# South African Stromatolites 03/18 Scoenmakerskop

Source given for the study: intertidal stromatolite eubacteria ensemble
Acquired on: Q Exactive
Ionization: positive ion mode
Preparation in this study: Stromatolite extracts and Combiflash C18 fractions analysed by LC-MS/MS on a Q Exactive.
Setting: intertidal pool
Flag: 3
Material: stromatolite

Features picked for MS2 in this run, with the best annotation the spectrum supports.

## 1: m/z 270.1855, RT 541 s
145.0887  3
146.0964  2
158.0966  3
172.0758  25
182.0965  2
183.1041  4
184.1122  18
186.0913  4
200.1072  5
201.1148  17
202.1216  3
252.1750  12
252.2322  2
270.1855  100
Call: C18H24NO+; most likely C18H23NO as [M+H]+. No structure assigned. Confidence 0.87.
Assigned peaks: 145.0887 C10H11N+• | 146.0964 C10H12N+ | 158.0966 C11H12N+ | 172.0758 C11H10NO+ (C7H14 lost) | 182.0965 C13H12N+ (C5H12O lost) | 183.1041 C13H13N+• | 184.1122 C13H14N+ (C5H10O lost) | 186.0913 C12H12NO+ (C6H12 lost) | 200.1072 C13H14NO+ (C5H10 lost) | 201.1148 C13H15NO+• | 252.1750 C18H22N+ (H2O lost) | 270.1855 C18H24NO+ (precursor)

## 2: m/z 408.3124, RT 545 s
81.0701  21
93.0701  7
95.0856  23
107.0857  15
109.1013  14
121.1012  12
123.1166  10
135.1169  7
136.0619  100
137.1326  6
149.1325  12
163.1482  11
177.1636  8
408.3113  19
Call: C25H38N5+; most likely C25H37N5 as [M+H]+. No structure assigned. Confidence 0.87.
Structure candidates for C25H37N5 [M+H]+, most likely first: C=C1CCC2C(C)(C)CCCC2(C)C1CCC(C)=CCn1cnc2ncnc(N)c21 (in silico): 0.07 | CC(C)=CCCC(C)=CCCC(C)=CCCC(C)=CCn1cnc2ncnc(N)c21: 0.05 | CC(=CCn1cnc2ncnc(N)c21)CCC1(C)C(C)CCC2(C)C(C)=CCCC21 (in silico): 0.04 | CC(=CCn1cnc2ncnc(N)c21)CCC1(C)C2=CCCC(C)(C)C2CCC1C (in silico): 0.03 | other: 0.81
Assigned peaks: 81.0701 C6H9+ | 93.0701 C7H9+ | 95.0856 C7H11+ | 107.0857 C8H11+ | 109.1013 C8H13+ | 121.1012 C9H13+ | 123.1166 C9H15+ | 135.1169 C10H15+ | 136.0619 C5H6N5+ | 137.1326 C10H17+ | 149.1325 C11H17+ | 163.1482 C12H19+ | 177.1636 C13H21+ | 408.3113 C25H38N5+ (precursor)

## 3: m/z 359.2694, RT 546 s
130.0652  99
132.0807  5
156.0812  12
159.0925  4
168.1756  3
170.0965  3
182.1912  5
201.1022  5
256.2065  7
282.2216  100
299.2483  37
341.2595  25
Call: C22H35N2O2+; most likely C22H34N2O2 as [M+H]+. No structure assigned. Likely class: Indoles and derivatives. Confidence 0.99.
Structure candidates for C22H34N2O2 [M+H]+, most likely first: CCCCCCCCCC(O)C(Cc1c[nH]c2ccccc12)NC(C)=O (in silico): 0.20 | other: 0.80
Assigned peaks: 130.0652 C9H8N+ | 132.0807 C9H10N+ | 156.0812 C11H10N+ | 182.1912 C12H24N+ | 201.1022 C12H13N2O+ | 256.2065 C18H26N+ | 282.2216 C20H28N+ (C2H7NO2 lost) | 299.2483 C20H31N2+ (C2H4O2 lost) | 341.2595 C22H33N2O+ (H2O lost)

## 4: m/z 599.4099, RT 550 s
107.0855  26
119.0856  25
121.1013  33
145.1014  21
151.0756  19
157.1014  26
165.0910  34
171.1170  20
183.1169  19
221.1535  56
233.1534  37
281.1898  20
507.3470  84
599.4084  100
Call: Ion formula C40H55O4+; adduct and structure open. Likely class: Prenol lipids. Confidence 0.99.
Assigned peaks: 107.0855 C8H11+ | 119.0856 C9H11+ | 121.1013 C9H13+ | 145.1014 C11H13+ | 151.0756 C9H11O2+ | 157.1014 C12H13+ | 165.0910 C10H13O2+ | 171.1170 C13H15+ | 183.1169 C14H15+ | 221.1535 C14H21O2+ | 233.1534 C15H21O2+ | 281.1898 C20H25O+ | 507.3470 C33H47O4+ (C7H8 lost) | 599.4084 C40H55O4+ (precursor)

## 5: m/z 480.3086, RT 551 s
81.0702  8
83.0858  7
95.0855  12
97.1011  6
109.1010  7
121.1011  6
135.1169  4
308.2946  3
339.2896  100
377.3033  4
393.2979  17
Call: LPE 18:1, C23H46NO7P, [M+H]+; lysophosphatidylethanolamine by its class-specific fragments.
Assigned peaks: 81.0702 C6H9+ | 83.0858 C6H11+ | 95.0855 C7H11+ | 97.1011 C7H13+ | 109.1010 C8H13+ | 121.1011 C9H13+ | 135.1169 C10H15+ | 339.2896 C21H39O3+

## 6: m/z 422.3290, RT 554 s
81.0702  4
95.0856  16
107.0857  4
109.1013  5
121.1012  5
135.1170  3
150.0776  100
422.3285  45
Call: C26H40N5+; most likely C26H40N5 as [M]+. No structure assigned. Confidence 0.96.
Structure candidates for C26H40N5 [M]+, most likely first: CC(=CC[n+]1cn(C)c2ncnc(N)c21)CCC1(C)C(C)CCC2(C)C(C)=CCCC21: 0.17 | CC(=CCn1c[n+](C)c2ncnc(N)c21)CCC1(C)C2=CCCC(C)(C)C2CCC1C: 0.13 | CC(=CCn1c[n+](C)c2c(N)ncnc21)CCC1(C)C(C)CCC2(C)C(C)=CCCC21: 0.12 | agelasine D, C=C1CCC2C(C)(C)CCCC2(C)C1CCC(C)=CCn1c[n+](C)c2ncnc(N)c21: 0.07 | CC(=CC[N+]1=CN(C)c2nncc(N)c21)CCC1(C)C2=CCCC(C)(C)C2CCC1C: 0.07 | other: 0.44
Assigned peaks: 81.0702 C6H9+ | 95.0856 C7H11+ | 109.1013 C8H13+ | 121.1012 C9H13+ | 150.0776 C6H8N5+ | 422.3285 C26H40N5+ (precursor)

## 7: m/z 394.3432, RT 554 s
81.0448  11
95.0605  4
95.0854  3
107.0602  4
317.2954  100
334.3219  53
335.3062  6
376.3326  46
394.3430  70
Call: Ion formula probably C23H44N3O2+. Confidence 0.82.
Assigned peaks: 81.0448 C4H5N2+ | 317.2954 C21H37N2+ (C2H7NO2 lost) | 334.3219 C21H40N3+ (C2H4O2 lost) | 335.3062 C21H39N2O+ (C2H5NO lost) | 376.3326 C23H42N3O+ (H2O lost) | 394.3430 C23H44N3O2+ (precursor)

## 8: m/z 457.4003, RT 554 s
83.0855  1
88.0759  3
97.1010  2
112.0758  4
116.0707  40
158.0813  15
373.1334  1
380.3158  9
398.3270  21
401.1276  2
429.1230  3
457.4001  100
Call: Ion formula C26H53N2O4+; adduct and structure open. Confidence 0.99.
Assigned peaks: 88.0759 C4H10NO+ | 97.1010 C7H13+ | 112.0758 C6H10NO+ | 116.0707 C5H10NO2+ | 158.0813 C7H12NO3+ | 380.3158 C23H42NO3+ (C3H11NO lost) | 398.3270 C23H44NO4+ (C3H9N lost) | 457.4001 C26H53N2O4+ (precursor)

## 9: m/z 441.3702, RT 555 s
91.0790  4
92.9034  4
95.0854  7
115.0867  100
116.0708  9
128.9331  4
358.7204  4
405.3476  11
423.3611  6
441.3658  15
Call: C25H49N2O4+; most likely C25H48N2O4 as [M+H]+. No structure assigned. Likely class: Carboxylic acids and derivatives. Confidence 0.97.
Assigned peaks: 95.0854 C7H11+ | 115.0867 C5H11N2O+ | 116.0708 C5H10NO2+ | 405.3476 C25H45N2O2+ (2 H2O lost) | 441.3658 C25H49N2O4+ (precursor)

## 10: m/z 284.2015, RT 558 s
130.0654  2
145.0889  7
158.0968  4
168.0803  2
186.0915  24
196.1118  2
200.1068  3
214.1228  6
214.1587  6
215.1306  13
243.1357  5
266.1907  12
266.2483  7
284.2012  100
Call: C19H26NO+; most likely C19H25NO as [M+H]+. No structure assigned. Confidence 0.74.
Assigned peaks: 130.0654 C9H8N+ | 145.0889 C10H11N+• | 158.0968 C11H12N+ | 168.0803 C12H10N+ | 186.0915 C12H12NO+ (C7H14 lost) | 196.1118 C14H14N+ (C5H12O lost) | 200.1068 C13H14NO+ (C6H12 lost) | 214.1228 C14H16NO+ (C5H10 lost) | 214.1587 C15H20N+ (C4H6O lost) | 215.1306 C14H17NO+• | 266.1907 C19H24N+ (H2O lost) | 284.2012 C19H26NO+ (precursor)

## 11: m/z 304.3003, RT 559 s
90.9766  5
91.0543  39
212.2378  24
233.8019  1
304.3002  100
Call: Benzododecinium, CCCCCCCCCCCC[N+](C)(C)Cc1ccccc1 or a close isomer (C21H38N, [M]+). Likely class: Benzene and substituted derivatives. Confidence 0.96.
Structure candidates for C21H38N [M]+, most likely first: Benzododecinium, CCCCCCCCCCCC[N+](C)(C)Cc1ccccc1: 0.49 | other: 0.51
Assigned peaks: 91.0543 C7H7+ | 212.2378 C14H30N+ (C7H8 lost) | 304.3002 C21H38N+ (precursor)

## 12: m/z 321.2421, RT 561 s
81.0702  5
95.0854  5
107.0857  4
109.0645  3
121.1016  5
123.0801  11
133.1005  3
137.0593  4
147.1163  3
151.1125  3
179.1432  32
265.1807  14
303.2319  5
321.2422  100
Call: Ion formula C20H33O3+; adduct and structure open. Confidence 1.00.
Assigned peaks: 81.0702 C6H9+ | 95.0854 C7H11+ | 107.0857 C8H11+ | 109.0645 C7H9O+ | 121.1016 C9H13+ | 123.0801 C8H11O+ | 133.1005 C10H13+ | 137.0593 C8H9O2+ | 147.1163 C11H15+ | 151.1125 C10H15O+ | 179.1432 C12H19O+ | 265.1807 C16H25O3+ (C4H8 lost) | 303.2319 C20H31O2+ (H2O lost) | 321.2422 C20H33O3+ (precursor)

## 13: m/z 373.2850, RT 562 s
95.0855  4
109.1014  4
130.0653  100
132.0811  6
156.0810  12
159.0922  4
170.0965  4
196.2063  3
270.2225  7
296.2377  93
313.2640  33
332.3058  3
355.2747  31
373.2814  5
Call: C23H37N2O2+; most likely C23H36N2O2 as [M+H]+. No structure assigned. Likely class: Indoles and derivatives. Confidence 0.97.
Structure candidates for C23H36N2O2 [M+H]+, most likely first: CCCCCCCCCCC(O)C(Cc1c[nH]c2ccccc12)NC(C)=O (in silico): 0.20 | other: 0.80
Assigned peaks: 109.1014 C8H13+ | 130.0653 C9H8N+ | 132.0811 C9H10N+ | 156.0810 C11H10N+ | 159.0922 C10H11N2+ | 170.0965 C12H12N+ | 270.2225 C19H28N+ | 296.2377 C21H30N+ (C2H7NO2 lost) | 313.2640 C21H33N2+ (C2H4O2 lost) | 355.2747 C23H35N2O+ (H2O lost) | 373.2814 C23H37N2O2+ (precursor)

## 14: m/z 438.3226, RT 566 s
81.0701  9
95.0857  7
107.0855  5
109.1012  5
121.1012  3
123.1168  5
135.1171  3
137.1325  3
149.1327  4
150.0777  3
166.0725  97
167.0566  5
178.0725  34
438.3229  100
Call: C26H40N5O+; most likely C26H39N5O as [M+H]+. No structure assigned. Likely class: Prenol lipids. Confidence 0.98.
Structure candidates for C26H39N5O [M+H]+, most likely first: C=C1CCC2C(C)(C)CCCC2(C)C1CCC(C)=CCn1c(=O)n(C)c2ncnc(N)c21: 0.07 | CC(=CCn1c(=O)n(C)c2ncnc(N)c21)CCC1(C)C(C)CCC2(C)C(C)=CCCC21: 0.07 | C=C1CCC2C(C)(C)CCCC2(C)C1CCC(C)=CCn1c[n+](C)c2ncnc(N[O-])c21: 0.04 | other: 0.82
Assigned peaks: 81.0701 C6H9+ | 95.0857 C7H11+ | 107.0855 C8H11+ | 109.1012 C8H13+ | 123.1168 C9H15+ | 149.1327 C11H17+ | 166.0725 C6H8N5O+ | 178.0725 C7H8N5O+ | 438.3229 C26H40N5O+ (precursor)

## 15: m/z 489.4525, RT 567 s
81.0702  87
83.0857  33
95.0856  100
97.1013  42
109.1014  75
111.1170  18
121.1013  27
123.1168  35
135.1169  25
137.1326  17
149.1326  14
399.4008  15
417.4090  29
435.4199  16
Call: C29H61O5+; most likely C29H60O5 as [M+H]+. No structure assigned. Likely class: Fatty Acyls. Confidence 0.98.
Assigned peaks: 81.0702 C6H9+ | 83.0857 C6H11+ | 95.0856 C7H11+ | 97.1013 C7H13+ | 109.1014 C8H13+ | 111.1170 C8H15+ | 121.1013 C9H13+ | 123.1168 C9H15+ | 135.1169 C10H15+ | 137.1326 C10H17+ | 149.1326 C11H17+ | 399.4008 C29H51+ (H10O5 lost) | 417.4090 C29H53O+ (H8O4 lost) | 435.4199 C29H55O2+ (3 H2O lost)

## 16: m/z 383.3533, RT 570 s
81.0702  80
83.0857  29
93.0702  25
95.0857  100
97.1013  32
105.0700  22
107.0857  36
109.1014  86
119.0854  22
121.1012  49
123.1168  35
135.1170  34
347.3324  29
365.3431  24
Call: Level 3: related to the [M+H-H2O]+ ion of Panaxatriol, CC1(C)CCCC(C)(C2CCC3(C)C2C(O)CC2C4(C)CCC(O)C(C)(C)C4C(O)CC23C)O1, with -C6H4 (-76.0313 Da). Ion formula C24H47O3+. The link is tentative.
Assigned peaks: 81.0702 C6H9+ | 83.0857 C6H11+ | 93.0702 C7H9+ | 95.0857 C7H11+ | 97.1013 C7H13+ | 105.0700 C8H9+ | 107.0857 C8H11+ | 109.1014 C8H13+ | 119.0854 C9H11+ | 121.1012 C9H13+ | 123.1168 C9H15+ | 135.1170 C10H15+ | 347.3324 C24H43O+ (2 H2O lost) | 365.3431 C24H45O2+ (H2O lost)

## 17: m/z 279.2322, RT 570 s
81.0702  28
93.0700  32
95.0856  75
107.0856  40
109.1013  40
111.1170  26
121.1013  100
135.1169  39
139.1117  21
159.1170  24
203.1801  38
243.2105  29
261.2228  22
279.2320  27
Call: Ion formula C18H31O2+; adduct and structure open. This ion alone may not settle the call. Confidence 0.90.
Assigned peaks: 81.0702 C6H9+ | 93.0700 C7H9+ | 95.0856 C7H11+ | 107.0856 C8H11+ | 109.1013 C8H13+ | 111.1170 C8H15+ | 121.1013 C9H13+ | 135.1169 C10H15+ | 139.1117 C9H15O+ | 203.1801 C15H23+ (C3H8O2 lost) | 243.2105 C18H27+ (2 H2O lost) | 261.2228 C18H29O+ (H2O lost) | 279.2320 C18H31O2+ (precursor)

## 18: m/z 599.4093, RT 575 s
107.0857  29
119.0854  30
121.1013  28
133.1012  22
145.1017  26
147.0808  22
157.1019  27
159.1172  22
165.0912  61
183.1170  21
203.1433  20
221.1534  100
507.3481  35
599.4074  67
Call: Ion formula C40H55O4+; adduct and structure open. Likely class: Prenol lipids. Confidence 0.99.
Assigned peaks: 107.0857 C8H11+ | 119.0854 C9H11+ | 121.1013 C9H13+ | 133.1012 C10H13+ | 145.1017 C11H13+ | 147.0808 C10H11O+ | 157.1019 C12H13+ | 159.1172 C12H15+ | 165.0912 C10H13O2+ | 183.1170 C14H15+ | 203.1433 C14H19O+ | 221.1534 C14H21O2+ | 507.3481 C33H47O4+ (C7H8 lost) | 599.4074 C40H55O4+ (precursor)

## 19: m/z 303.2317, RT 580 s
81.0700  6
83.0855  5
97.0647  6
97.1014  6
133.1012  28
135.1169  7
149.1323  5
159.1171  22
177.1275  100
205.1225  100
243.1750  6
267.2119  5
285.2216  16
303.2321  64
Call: Ion formula C20H31O2+; adduct and structure open. Confidence 0.99.
Assigned peaks: 81.0700 C6H9+ | 83.0855 C6H11+ | 97.0647 C6H9O+ | 97.1014 C7H13+ | 133.1012 C10H13+ | 135.1169 C10H15+ | 149.1323 C11H17+ | 159.1171 C12H15+ | 177.1275 C12H17O+ | 205.1225 C13H17O2+ (C7H14 lost) | 243.1750 C17H23O+ (C3H8O lost) | 267.2119 C20H27+ (2 H2O lost) | 285.2216 C20H29O+ (H2O lost) | 303.2321 C20H31O2+ (precursor)

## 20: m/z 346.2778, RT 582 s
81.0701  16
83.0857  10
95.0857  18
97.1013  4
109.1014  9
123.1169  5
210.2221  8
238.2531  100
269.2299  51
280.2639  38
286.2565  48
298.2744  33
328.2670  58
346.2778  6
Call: C19H40NO2S+; most likely C19H39NO2S as [M+H]+. No structure assigned. Likely class: Carboxylic acids and derivatives. Confidence 0.99.
Assigned peaks: 81.0701 C6H9+ | 83.0857 C6H11+ | 95.0857 C7H11+ | 97.1013 C7H13+ | 109.1014 C8H13+ | 123.1169 C9H15+ | 210.2221 C14H28N+ | 238.2531 C16H32N+ | 269.2299 C17H33S+ (C2H7NO2 lost) | 280.2639 C18H34NO+ (CH6OS lost) | 286.2565 C17H36NS+ (C2H4O2 lost) | 298.2744 C18H36NO2+ (CH4S lost) | 328.2670 C19H38NOS+ (H2O lost) | 346.2778 C19H40NO2S+ (precursor)
